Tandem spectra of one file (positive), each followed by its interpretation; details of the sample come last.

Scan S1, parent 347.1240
167.082;100% [C8H11N2O2+], 273.124;41% [C15H17N2O3+ loss of C2H2O3],
347.124;22% [C17H19N2O6+ precursor], 301.118;13% [C16H17N2O4+ loss of CH2O2],
168.085;8%, 256.097;7% [C15H14NO3+ loss of C2H5NO3],
139.087;7% [C7H11N2O+], 163.039;6% [C9H7O3+],
274.127;6%, 216.066;4% [C12H10NO3+]
Best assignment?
Ion C17H19N2O6+, likely [M+H]+ of C17H18N2O6; structure open. Confidence 0.97. RT 1.2 min.

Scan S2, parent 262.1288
208.097;100% [C11H14NO3+ loss of 3 H2O], 100.076;98% [C5H10NO+],
109.029;80% [C6H5O2+], 86.097;66% [C5H12N+],
132.102;42% [C6H14NO2+], 84.045;33% [C4H6NO+],
226.108;21% [C11H16NO4+ loss of 2 H2O], 244.118;18% [C11H18NO5+ loss of H2O],
262.129;18% [C11H20NO6+ precursor], 235.108;11%
Which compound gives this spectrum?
Ion C11H20NO6+, likely [M+H]+ of C11H19NO6; structure open. Confidence 0.94. RT 1.2 min.
Candidates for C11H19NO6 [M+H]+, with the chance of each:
- CC(O)(CC(=O)O)CC(=O)NCCCCC(=O)O (in silico), p=0.14
- other, p=0.86

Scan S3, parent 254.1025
154.050;100% [C7H8NO3+], 140.035;83% [C6H6NO3+],
101.060;28% [C5H9O2+], 55.055;16% [C4H7+],
254.102;16% [C12H16NO5+ precursor], 112.040;8% [C5H6NO2+],
155.053;7%, 141.038;6%,
83.049;5% [C5H7O+], 236.103;4%
Identity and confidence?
Ion formula C12H16NO5+; adduct and structure open. Likely class: Pyridines and derivatives. Confidence 0.99. RT 1.3 min.

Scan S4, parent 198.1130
198.113;100% [C10H16NO3+ precursor], 135.081;30% [C9H11O+ loss of CH5NO2],
152.107;14% [C9H14NO+ loss of CH2O2], 180.066;13%,
181.086;12% [C10H13O3+ loss of NH3], 177.034;11%,
85.029;11% [C4H5O2+], 93.070;11% [C7H9+],
139.076;10% [C8H11O2+ loss of C2H5NO], 195.045;10%
What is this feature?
Ion formula C10H16NO3+; adduct and structure open. Confidence 0.98. RT 1.3 min.

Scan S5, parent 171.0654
125.060;100% [C7H9O2+ loss of CH2O2], 154.086;37%,
153.091;24%, 107.086;15%,
125.096;15%, 111.044;15% [C6H7O2+ loss of C2H4O2],
148.977;15%, 97.065;14% [C6H9O+ loss of C2H2O3],
126.092;12%, 153.055;11% [C8H9O3+ loss of H2O]
Identity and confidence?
Ion C8H11O4+, likely [M+H]+ of C8H10O4; structure open. Confidence 0.92. RT 1.3 min.

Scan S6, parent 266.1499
146.093;100% [C5H12N3O2+], 121.065;36% [C8H9O+],
266.151;10% [C13H20N3O3+ precursor], 87.044;8% [C4H7O2+],
204.102;7% [C12H14NO2+ loss of CH6N2O], 209.129;6% [C11H17N2O2+ loss of C2H3NO],
147.096;5%, 222.112;5% [C12H16NO3+ loss of CH4N2],
176.107;5% [C11H14NO+ loss of C2H6N2O2], 192.102;5% [C11H14NO2+ loss of C2H6N2O]
What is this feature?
Best ion formula, uncertain: C13H20N3O3+. Confidence 0.71. RT 1.3 min.

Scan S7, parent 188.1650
188.165;100% [C10H22NO2+ precursor], 101.060;35% [C5H9O2+ loss of C5H13N],
100.076;19% [C5H10NO+ loss of C5H12O], 125.060;14%,
88.112;12% [C5H14N+], 173.081;9%,
55.055;9% [C4H7+], 71.086;8% [C5H11+],
137.060;6%, 127.076;5%
What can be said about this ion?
Ion C10H22NO2+, likely [M+H]+ of C10H21NO2; structure open. Confidence 0.98. RT 1.3 min.

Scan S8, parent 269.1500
269.150;100% [C13H21N2O4+ precursor], 251.139;17% [C13H19N2O3+ loss of H2O],
151.087;13% [C8H11N2O+], 101.060;9% [C5H9O2+],
176.107;8% [C11H14NO+ loss of C2H7NO3], 169.097;7% [C8H13N2O2+],
55.055;5% [C4H7+], 204.102;5% [C12H14NO2+ loss of CH7NO2],
209.129;4% [C11H17N2O2+ loss of C2H4O2], 192.102;3% [C11H14NO2+ loss of C2H7NO2]
Best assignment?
Ion C13H21N2O4+, likely [M+H]+ of C13H20N2O4; structure open. Confidence 0.79. RT 1.3 min.

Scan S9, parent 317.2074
84.081;100% [C5H10N+], 128.071;92% [C6H10NO2+],
130.087;68% [C6H12NO2+], 203.103;43% [C8H15N2O4+],
317.207;41% [C15H29N2O5+ precursor], 98.097;26% [C6H12N+],
142.087;26% [C7H12NO2+], 201.103;25% [C12H13N2O+],
87.044;21% [C4H7O2+], 101.060;19% [C5H9O2+]
Annotation?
Ion C15H29N2O5+, likely [M+H]+ of C15H28N2O5; structure open. Confidence 0.86. RT 1.4 min.

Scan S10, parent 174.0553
146.060;100% [C9H8NO+ loss of CO], 174.055;77% [C10H8NO2+ precursor],
156.102;60%, 97.065;27%,
130.065;13% [C9H8N+ loss of CO2], 139.076;11%,
147.064;10%, 69.070;8%,
95.086;8%, 111.080;8%
Which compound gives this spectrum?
Ion C10H8NO2+, likely [M+H]+ of C10H7NO2; structure open. Confidence 0.92. RT 1.4 min.
Candidates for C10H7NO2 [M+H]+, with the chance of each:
- 2-quinolinecarboxylic acid, O=C(O)c1ccc2ccccc2n1, p=0.40
- other, p=0.60

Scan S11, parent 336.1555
276.134;100% [C14H18N3O3+ loss of C2H4O2], 258.124;44% [C14H16N3O2+ loss of C2H6O3],
318.145;29% [C16H20N3O4+ loss of H2O], 246.124;20% [C13H16N3O2+ loss of C3H6O3],
300.135;20% [C16H18N3O3+ loss of 2 H2O], 336.157;19% [C16H22N3O5+ precursor],
277.138;16%, 272.140;10% [C15H18N3O2+ loss of CH2O2 + H2O],
230.129;8% [C13H16N3O+], 259.127;6%
What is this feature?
Ion C16H22N3O5+, likely [M+H]+ of C16H21N3O5; structure open. Confidence 0.95. RT 1.4 min.

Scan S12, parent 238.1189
238.119;100% [C11H16N3O3+ precursor], 220.108;70% [C11H14N3O2+ loss of H2O],
192.113;42% [C10H14N3O+ loss of CH2O2], 152.082;37% [C7H10N3O+ loss of C4H6O2],
178.087;20% [C10H12NO2+ loss of CH4N2O], 163.076;20% [C10H11O2+ loss of CH5N3O],
89.060;20%, 220.096;18%,
151.123;17% [C9H15N2+ loss of C2HNO3], 105.034;15% [C7H5O+]
What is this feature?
Ion C11H16N3O3+, likely [M+H]+ of C11H15N3O3; structure open. Confidence 0.82. RT 1.5 min.

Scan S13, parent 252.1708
123.092;100% [C7H11N2+], 130.087;29% [C6H12NO2+],
234.160;22% [C13H20N3O+ loss of H2O], 72.081;17% [C4H10N+],
252.171;15% [C13H22N3O2+ precursor], 135.092;14% [C8H11N2+],
112.076;13% [C6H10NO+], 84.081;10% [C5H10N+],
152.071;9% [C8H10NO2+], 124.095;8%
Annotation?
Ion formula C13H22N3O2+; adduct and structure open. Confidence 0.90. RT 1.6 min.

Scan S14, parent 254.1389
72.081;100% [C4H10N+], 254.139;94% [C13H20NO4+ precursor],
87.044;8% [C4H7O2+], 58.066;7% [C3H8N+],
149.060;6% [C9H9O2+], 73.084;4%,
181.084;4%, 160.076;3%,
70.065;3%, 154.050;3%
What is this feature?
Ion formula C13H20NO4+; adduct and structure open. Confidence 0.90. RT 1.6 min.
Candidates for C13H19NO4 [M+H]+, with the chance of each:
- 4-[2-(dimethylamino)ethoxy]-3,5-dimethoxybenzaldehyde, COc1cc(C=O)cc(OC)c1OCCN(C)C, p=0.10
- other, p=0.90

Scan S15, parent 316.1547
316.155;100% [C18H22NO4+ precursor], 87.044;50% [C4H7O2+],
216.123;41% [C10H18NO4+], 216.102;33% [C13H14NO2+],
116.071;24% [C5H10NO2+], 86.097;22% [C5H12N+],
149.060;17% [C9H9O2+], 175.097;14% [C8H15O4+],
173.129;14%, 159.065;10% [C7H11O4+]
What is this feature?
Ion formula C18H22NO4+; adduct and structure open. Confidence 0.91. RT 1.8 min.

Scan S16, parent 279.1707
279.170;100% [C15H23N2O3+ precursor], 166.086;20% [C9H12NO2+],
233.165;16% [C14H21N2O+ loss of CH2O2], 110.060;6% [C6H8NO+],
121.089;5% [C8H11N+•], 96.044;5% [C5H6NO+],
149.024;5% [C8H5O3+], 262.107;3%,
262.144;3% [C15H20NO3+ loss of NH3], 167.089;3%
Annotation?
Ion C15H23N2O3+, likely [M+H]+ of C15H22N2O3; structure open. Likely class: Carboxylic acids and derivatives. Confidence 0.81. RT 1.8 min.

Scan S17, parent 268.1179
268.118;100% [C13H18NO5+ precursor], 101.060;44% [C5H9O2+],
160.076;22% [C10H10NO+], 168.066;18% [C8H10NO3+],
250.108;15% [C13H16NO4+ loss of H2O], 96.045;13% [C5H6NO+],
55.055;11% [C4H7+], 150.055;11% [C8H8NO2+],
249.123;9%, 100.076;8% [C5H10NO+]
What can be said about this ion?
Best ion formula, uncertain: C13H18NO5+. Confidence 0.81. RT 1.8 min.

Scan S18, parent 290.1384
290.138;100% [C16H20NO4+ precursor], 70.065;21% [C4H8N+],
272.128;15% [C16H18NO3+ loss of H2O], 137.060;9% [C8H9O2+],
198.055;9%, 169.086;7% [C9H13O3+],
237.112;7% [C13H17O4+ loss of C3H3N], 255.122;6%,
274.108;6% [C15H16NO4+ loss of CH4], 272.092;5%
Annotation?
Best ion formula, uncertain: C16H20NO4+. Confidence 0.74. RT 1.8 min.

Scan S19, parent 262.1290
202.108;100% [C9H16NO4+ loss of C2H4O2], 220.118;78% [C9H18NO5+ loss of C2H2O],
156.102;68% [C8H14NO2+], 144.102;45% [C7H14NO2+],
184.097;27% [C9H14NO3+ loss of C2H6O3], 262.129;26% [C11H20NO6+ precursor],
100.076;19% [C5H10NO+], 101.060;18% [C5H9O2+],
216.113;13%, 216.123;13% [C10H18NO4+ loss of CH2O2]
What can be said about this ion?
Ion C11H20NO6+, likely [M+H]+ of C11H19NO6; structure open. Confidence 0.97. RT 1.8 min.

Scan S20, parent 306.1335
306.134;100% [C16H20NO5+ precursor], 188.071;36% [C11H10NO2+],
206.082;25% [C11H12NO3+], 101.060;15% [C5H9O2+],
55.055;10% [C4H7+], 83.049;9% [C5H7O+],
70.066;6% [C4H8N+], 189.075;5%,
114.055;5% [C5H8NO2+], 59.050;5% [C3H7O+]
Identity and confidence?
Best ion formula, uncertain: C16H20NO5+. Confidence 0.74. RT 1.8 min.

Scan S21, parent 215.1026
169.097;100% [C8H13N2O2+ loss of CH2O2], 197.093;63% [C9H13N2O3+ loss of H2O],
153.102;27% [C8H13N2O+ loss of CH2O3], 82.065;20% [C5H8N+],
86.060;19% [C4H8NO+], 154.087;11% [C8H12NO2+ loss of CH3NO2],
141.103;9% [C7H13N2O+ loss of C2H2O3], 101.060;8% [C5H9O2+],
170.101;8%, 181.086;8%
Annotation?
Ion C9H15N2O4+, likely [M+H]+ of C9H14N2O4; structure open. Confidence 0.86. RT 1.8 min.

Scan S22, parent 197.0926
169.097;100% [C8H13N2O2+ loss of CO], 141.103;41% [C7H13N2O+ loss of C2O2],
86.060;35% [C4H8NO+], 197.092;32% [C9H13N2O3+ precursor],
153.102;27% [C8H13N2O+ loss of CO2], 179.082;18% [C9H11N2O2+ loss of H2O],
151.087;17% [C8H11N2O+ loss of CH2O2], 154.086;16% [C8H12NO2+ loss of HNCO],
70.065;13% [C4H8N+], 58.066;12% [C3H8N+]
Which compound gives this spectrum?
Ion formula C9H13N2O3+; adduct and structure open. Confidence 0.97. RT 1.8 min.

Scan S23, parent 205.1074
123.081;100% [C8H11O+ loss of CH6O4], 151.076;73% [C9H11O2+ loss of 3 H2O],
169.086;42% [C9H13O3+ loss of 2 H2O], 187.097;30% [C9H15O4+ loss of H2O],
95.086;26% [C7H11+], 86.060;24%,
141.091;19% [C8H13O2+ loss of CH2O2 + H2O], 81.070;18% [C6H9+],
124.084;11%, 105.070;11% [C8H9+]
Which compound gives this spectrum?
Ion C9H17O5+, likely [M+H]+ of C9H16O5; structure open. Confidence 0.96. RT 1.8 min.

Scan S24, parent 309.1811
309.181;100% [C16H25N2O4+ precursor], 101.060;40% [C5H9O2+],
209.129;28% [C11H17N2O2+], 191.118;25% [C11H15N2O+],
55.055;20% [C4H7+], 83.049;11% [C5H7O+],
163.123;11% [C10H15N2+], 210.133;5%,
192.122;4%, 198.088;3%
What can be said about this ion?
Ion formula C16H25N2O4+; adduct and structure open. Confidence 0.98. RT 1.9 min.

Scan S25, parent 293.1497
293.150;100% [C15H21N2O4+ precursor], 217.134;78% [C13H17N2O+ loss of C2H4O3],
167.082;58% [C8H11N2O2+], 235.144;42% [C13H19N2O2+ loss of C2H2O2],
114.055;28% [C5H8NO2+], 96.044;20% [C5H6NO+],
70.065;18% [C4H8N+], 278.114;18%,
259.155;17%, 189.139;17% [C12H17N2+]
Best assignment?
Best ion formula, uncertain: C15H21N2O4+. Confidence 0.89. RT 1.9 min.

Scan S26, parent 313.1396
236.092;100% [C12H14NO4+ loss of C2H7NO2], 278.102;65% [C14H16NO5+ loss of H2O + NH3],
260.092;64% [C14H14NO4+ loss of 2 H2O + NH3], 208.097;40% [C11H14NO3+],
192.102;28% [C11H14NO2+], 218.081;28% [C12H12NO3+ loss of C2H9NO3],
235.108;26% [C12H15N2O3+ loss of C2H6O3], 250.108;22% [C13H16NO4+ loss of CH5NO2],
253.118;20% [C12H17N2O4+ loss of C2H4O2], 217.097;15% [C12H13N2O2+ loss of C2H8O4]
Best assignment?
Ion C14H21N2O6+, likely [M+H]+ of C14H20N2O6; structure open. Confidence 0.85. RT 2.0 min.

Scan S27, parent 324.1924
207.113;100% [C11H15N2O2+], 208.116;12%,
306.181;6% [C16H24N3O3+ loss of H2O], 189.103;6% [C11H13N2O+],
101.060;4% [C5H9O2+], 70.065;4%,
107.061;2%, 82.065;2%,
55.055;2%, 216.123;2%
What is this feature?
Best ion formula, uncertain: C16H26N3O4+. Confidence 0.79. RT 2.0 min.

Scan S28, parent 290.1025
290.102;100% [C15H16NO5+ precursor], 272.092;43% [C15H14NO4+ loss of H2O],
230.081;16% [C13H12NO3+ loss of C2H4O2], 108.045;14% [C6H6NO+],
165.055;10% [C9H9O3+], 144.121;7%,
109.052;6% [C6H7NO+•], 143.118;6%,
126.055;6% [C6H8NO2+], 273.096;5%
Best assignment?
Ion formula C15H16NO5+; adduct and structure open. Confidence 0.97. RT 2.0 min.

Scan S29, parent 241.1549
223.144;100% [C12H19N2O2+ loss of H2O], 177.139;53% [C11H17N2+ loss of CH2O2 + H2O],
241.155;29% [C12H21N2O3+ precursor], 205.134;15% [C12H17N2O+ loss of 2 H2O],
224.149;12%, 70.066;7% [C4H8N+],
224.138;7%, 178.142;6%,
223.108;5%, 109.065;5% [C7H9O+]
What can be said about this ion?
Ion formula C12H21N2O3+; adduct and structure open. Confidence 0.99. RT 2.0 min.

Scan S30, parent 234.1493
234.149;100% [C14H20NO2+ precursor], 134.097;43% [C9H12N+],
101.060;13% [C5H9O2+], 133.076;11%,
55.055;9% [C4H7+], 127.095;8%,
126.092;6% [C7H12NO+], 199.097;5%,
100.076;5% [C5H10NO+], 153.091;4% [C9H13O2+ loss of C5H7N]
What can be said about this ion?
Ion formula C14H20NO2+; adduct and structure open. Confidence 0.94. RT 2.0 min.

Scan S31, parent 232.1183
126.092;100% [C7H12NO+], 172.097;62% [C8H14NO3+ loss of C2H4O2],
190.108;61% [C8H16NO4+ loss of C2H2O], 154.086;35% [C8H12NO2+ loss of C2H6O3],
144.102;31% [C7H14NO2+ loss of C3H4O3], 101.060;14%,
130.050;10% [C5H8NO3+], 100.076;10% [C5H10NO+],
133.076;9%, 127.095;8%
Annotation?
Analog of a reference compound (CC(=O)OC(C)C(NC(C)C(=O)O)C(=O)O); mass difference -1.9793, +CH2 -O. Ion C10H18NO5+, neutral C10H17NO5. The scaffold is a hypothesis. RT 2.1 min.

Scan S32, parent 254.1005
166.084;100% [C7H13NNaO2+ loss of C3H4O3], 254.101;44% [C10H17NNaO5+ precursor],
235.144;17%, 237.124;11%,
236.092;8%, 237.111;8%,
208.097;8%, 175.076;7%,
167.088;7%, 144.103;7% [C7H14NO2+]
Identity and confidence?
Ion C10H17NNaO5+, likely [M+Na]+ of C10H17NO5; structure open. Likely class: Carboxylic acids and derivatives. This ion alone may not settle the call. Confidence 0.92. RT 2.1 min.

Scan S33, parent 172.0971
126.092;100% [C7H12NO+ loss of CH2O2], 130.087;47% [C6H12NO2+ loss of C2H2O],
84.081;32% [C5H10N+ loss of C3H4O3], 72.045;23% [C3H6NO+],
156.102;23%, 172.097;17% [C8H14NO3+ precursor],
107.086;15%, 148.977;14%,
125.096;14%, 154.086;13% [C8H12NO2+ loss of H2O]
What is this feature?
Ion formula C8H14NO3+; adduct and structure open. Confidence 1.00. RT 2.1 min.

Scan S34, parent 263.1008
245.090;100% [C11H14N2NaO3+ loss of H2O], 263.101;76% [C11H16N2NaO4+ precursor],
245.129;46%, 116.071;23% [C5H10NO2+],
120.081;17% [C8H10N+], 164.071;16% [C9H10NO2+ loss of C2H6NNaO2],
87.044;12% [C4H7O2+], 183.138;11%,
246.093;11%, 80.050;10% [C5H6N+]
Annotation?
Ion formula C11H16N2NaO4+; adduct and structure open. This ion alone may not settle the call. Confidence 0.96. RT 2.1 min.

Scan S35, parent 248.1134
171.065;100% [C8H11O4+ loss of C2H7NO2], 153.055;34% [C8H9O3+ loss of C2H9NO3],
111.044;24% [C6H7O2+], 125.060;21% [C7H9O2+],
231.087;18% [C10H15O6+ loss of NH3], 135.044;15% [C8H7O2+],
231.113;13%, 153.091;12% [C9H13O2+ loss of CH5NO4],
213.113;10%, 81.070;9% [C6H9+]
Identity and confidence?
Ion C10H18NO6+, likely [M+NH4]+ of C10H14O6; structure open. Confidence 0.97. RT 2.1 min.

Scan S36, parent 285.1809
116.071;100% [C5H10NO2+], 143.118;45% [C7H15N2O+],
267.171;37% [C14H23N2O3+ loss of H2O], 150.092;28% [C9H12NO+],
86.097;16% [C5H12N+], 70.065;16% [C4H8N+],
249.160;15% [C14H21N2O2+ loss of 2 H2O], 134.097;13% [C9H12N+],
285.181;12% [C14H25N2O4+ precursor], 128.107;9% [C7H14NO+]
What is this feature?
Ion formula C14H25N2O4+; adduct and structure open. Likely class: Carboxylic acids and derivatives. Confidence 0.99. RT 2.1 min.

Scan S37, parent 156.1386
97.065;100% [C6H9O+ loss of C3H9N], 128.144;88% [C8H18N+ loss of CO],
112.112;68% [C7H14N+ loss of C2H4O], 69.070;57% [C5H9+ loss of C4H9NO],
156.138;45% [C9H18NO+ precursor], 95.086;27% [C7H11+ loss of C2H7NO],
97.101;24% [C7H13+ loss of C2H5NO], 125.003;21%,
55.055;19% [C4H7+], 106.992;17%
Best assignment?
Ion formula C9H18NO+; adduct and structure open. Confidence 0.97. RT 2.1 min.

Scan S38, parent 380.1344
181.050;100% [C9H9O4+], 139.039;78% [C7H7O3+],
182.053;10%, 163.039;9% [C9H7O3+],
165.055;7% [C9H9O3+], 140.043;6%,
235.060;4%, 111.044;3%,
191.071;3%, 137.060;2%
Identity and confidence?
Ion C18H22NO8+, likely [M+NH4]+ of C18H18O8; structure open. Confidence 0.99. RT 2.2 min.

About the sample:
Species: Homo sapiens
Mass spectrometer: Q Exactive
Study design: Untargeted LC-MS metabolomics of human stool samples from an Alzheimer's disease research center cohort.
Run details: material: stool
Title: U19 Stanford ADRC Samples
